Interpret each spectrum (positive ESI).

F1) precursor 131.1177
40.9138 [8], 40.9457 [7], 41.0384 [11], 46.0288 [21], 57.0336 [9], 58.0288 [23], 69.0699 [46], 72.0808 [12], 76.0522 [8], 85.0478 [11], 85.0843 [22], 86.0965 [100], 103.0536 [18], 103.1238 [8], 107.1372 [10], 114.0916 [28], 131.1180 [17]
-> Likely formula C6H14N2O ([M+H]+, ion C6H15N2O+). Estimated probability 0.97. Retention 10.3 min. Energy setting: 50.
Structure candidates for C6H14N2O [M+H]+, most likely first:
  N-(5-aminopentyl)formamide, NCCCCCNC=O 45%
  not listed 55%
Fragment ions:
  131.1180 precursor
  114.0916 C6H12NO+
  103.1238 C5H15N2+
  86.0965 C5H12N+
  72.0808 C4H10N+
  69.0699 C5H9+
  58.0288 C2H4NO+
  57.0336 C3H5O+
  46.0288 CH4NO+
  41.0384 C3H5+

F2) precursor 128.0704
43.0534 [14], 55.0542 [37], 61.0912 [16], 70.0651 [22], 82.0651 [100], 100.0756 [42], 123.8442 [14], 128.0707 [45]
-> Ion formula C6H10NO2+; adduct and structure open. Estimated probability 1.00. Retention 10.3 min. Energy setting: 50.
Fragment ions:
  128.0707 precursor
  100.0756 C5H10NO+
  82.0651 C5H8N+
  70.0651 C4H8N+
  55.0542 C4H7+
  43.0534 C3H7+

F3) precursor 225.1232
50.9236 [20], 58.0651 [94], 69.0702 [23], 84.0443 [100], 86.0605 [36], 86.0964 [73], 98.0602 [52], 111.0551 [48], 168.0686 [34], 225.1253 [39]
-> Ion formula C11H17N2O3+; adduct and structure open. Estimated probability 0.99. Retention 10.3 min. Energy setting: 50.
Fragment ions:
  225.1253 precursor
  111.0551 C5H7N2O+
  98.0602 C5H8NO+
  86.0964 C5H12N+
  86.0605 C4H8NO+
  84.0443 C4H6NO+
  69.0702 C5H9+
  58.0651 C3H8N+

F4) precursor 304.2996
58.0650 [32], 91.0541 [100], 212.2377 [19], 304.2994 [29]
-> [M]+ of C21H38N: Benzododecinium, CCCCCCCCCCCC[N+](C)(C)Cc1ccccc1, or an isomer much like it. Likely class: Benzene and substituted derivatives. Estimated probability 0.97. Retention 10.3 min. Energy setting: 50.
Structure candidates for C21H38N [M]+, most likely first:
  Benzododecinium, CCCCCCCCCCCC[N+](C)(C)Cc1ccccc1 97%
  not listed 3%
Fragment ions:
  304.2994 precursor
  212.2377 C14H30N+
  91.0541 C7H7+
  58.0650 C3H8N+

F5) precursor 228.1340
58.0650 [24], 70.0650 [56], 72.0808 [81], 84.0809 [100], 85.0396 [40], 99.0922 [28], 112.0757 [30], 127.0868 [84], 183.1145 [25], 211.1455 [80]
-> Ion formula C10H18N3O3+; adduct and structure open. This ion alone may not settle the call. Estimated probability 0.97. Retention 10.3 min. Energy setting: 50.
Fragment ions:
  127.0868 C6H11N2O+
  112.0757 C6H10NO+
  99.0922 C5H11N2+
  85.0396 C3H5N2O+
  84.0809 C5H10N+
  72.0808 C4H10N+
  70.0650 C4H8N+
  58.0650 C3H8N+

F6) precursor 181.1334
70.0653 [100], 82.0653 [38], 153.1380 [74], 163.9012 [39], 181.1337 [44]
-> Ion formula C10H17N2O+; adduct and structure open. Estimated probability 0.98. Retention 10.3 min. Energy setting: 50.
Structure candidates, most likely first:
  CC(C)C1NC(O)C2CCCN2C1=O as [M+H-H2O]+ 5%
  2-(3,4-dihydro-2H-pyrrol-4-yl)piperidine-1-carbaldehyde, O=CN1CCCCC1C1C=NCC1 as [M+H]+ 5%
  Smipine, O=CN1CCCCC1C1=NCCC1 as [M+H]+ 4%
  not listed 86%
Fragment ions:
  181.1337 precursor
  153.1380 C9H17N2+
  82.0653 C5H8N+
  70.0653 C4H8N+

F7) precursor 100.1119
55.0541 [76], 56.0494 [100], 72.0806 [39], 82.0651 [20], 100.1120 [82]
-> Likely formula C6H13N ([M+H]+, ion C6H14N+). Estimated probability 0.98. Retention 10.3 min. Energy setting: 50.
Structure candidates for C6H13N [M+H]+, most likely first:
  Cyclohexylamine, NC1CCCCC1 10%
  4-Methylpiperidine, CC1CCNCC1 8%
  Hexamethyleneimine, C1CCCNCC1 3%
  not listed 79%
Fragment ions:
  100.1120 precursor
  72.0806 C4H10N+
  56.0494 C3H6N+
  55.0541 C4H7+

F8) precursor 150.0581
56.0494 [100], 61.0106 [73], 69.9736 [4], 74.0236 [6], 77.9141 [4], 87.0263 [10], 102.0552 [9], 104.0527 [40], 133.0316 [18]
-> Neutral formula C5H11NO2S ([M+H]+); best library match Methionine, SMILES CSCCC(N)C(=O)O. Belongs to Organic acids and derivatives > Carboxylic acids and derivatives. Retention 10.3 min. Energy setting: 50.
Fragment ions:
  133.0316 C5H9O2S+
  104.0527 C4H10NS+
  102.0552 C4H8NO2+
  87.0263 C4H7S+
  74.0236 C2H4NO2+
  61.0106 C2H5S+
  56.0494 C3H6N+

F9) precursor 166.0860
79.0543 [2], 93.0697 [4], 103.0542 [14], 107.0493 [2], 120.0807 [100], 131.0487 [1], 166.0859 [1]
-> [M+H]+, C9H11NO2, NC(Cc1ccccc1)C(=O)O, Phenylalanine [level 2]. Compound class: Organic acids and derivatives / Carboxylic acids and derivatives. Retention 10.3 min. Energy setting: 50.
Fragment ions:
  166.0859 precursor
  131.0487 C9H7O+
  120.0807 C8H10N+
  107.0493 C7H7O+
  103.0542 C8H7+
  93.0697 C7H9+
  79.0543 C6H7+

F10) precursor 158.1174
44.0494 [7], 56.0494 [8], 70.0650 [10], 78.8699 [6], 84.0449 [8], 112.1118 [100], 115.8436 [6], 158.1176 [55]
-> Likely formula C8H15NO2 ([M+H]+, ion C8H16NO2+). Likely class: Carboxylic acids and derivatives. Estimated probability 0.83. Retention 10.3 min. Energy setting: 50.
Structure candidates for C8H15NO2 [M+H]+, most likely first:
  2-(ethenylamino)-4-methylpentanoic acid, C=CNC(CC(C)C)C(=O)O 18%
  2-methyl-4-(2-methylpropyl)-1,3-oxazolidin-5-one, CC(C)CC1NC(C)OC1=O 9%
  2-(pentylideneamino)propanoic acid, CCCCC=NC(C)C(=O)O 6%
  C=CNC(C(=O)O)C(C)CC (in silico) 5%
  not listed 62%
Fragment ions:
  158.1176 precursor
  112.1118 C7H14N+
  84.0449 C4H6NO+
  70.0650 C4H8N+
  56.0494 C3H6N+
  44.0494 C2H6N+

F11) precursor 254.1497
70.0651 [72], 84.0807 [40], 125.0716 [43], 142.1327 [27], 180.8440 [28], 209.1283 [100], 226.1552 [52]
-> Ion formula C12H20N3O3+; adduct and structure open. Estimated probability 0.92. Retention 10.3 min. Energy setting: 50.
Fragment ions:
  226.1552 C11H20N3O2+
  209.1283 C11H17N2O2+
  125.0716 C6H9N2O+
  84.0807 C5H10N+
  70.0651 C4H8N+

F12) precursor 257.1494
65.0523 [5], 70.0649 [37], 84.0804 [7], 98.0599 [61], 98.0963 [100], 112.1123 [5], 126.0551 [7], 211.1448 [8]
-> Likely formula C12H20N2O4 ([M+H]+, ion C12H21N2O4+). Likely class: Carboxylic acids and derivatives. Estimated probability 0.76. Retention 10.3 min. Energy setting: 50.
Structure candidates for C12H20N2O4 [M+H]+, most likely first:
  CCC(C)C(NC(=O)CN1CCCC1=O)C(=O)O 10%
  CC(C)CC(NC(=O)C1CCCN1C=O)C(=O)O (in silico) 6%
  CCC(C)C(NC(=O)C1CCCN1C=O)C(=O)O (in silico) 5%
  CC(C)CC(NC(=O)CN1CCCC1=O)C(=O)O 3%
  not listed 76%
Fragment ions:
  211.1448 C11H19N2O2+
  126.0551 C6H8NO2+
  112.1123 C7H14N+
  98.0963 C6H12N+
  98.0599 C5H8NO+
  84.0804 C5H10N+
  70.0649 C4H8N+

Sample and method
Acquired on: Thermo Orbitrap Exploris 240
Sample metadata: run type: blank; material: Bacterial cells
Project: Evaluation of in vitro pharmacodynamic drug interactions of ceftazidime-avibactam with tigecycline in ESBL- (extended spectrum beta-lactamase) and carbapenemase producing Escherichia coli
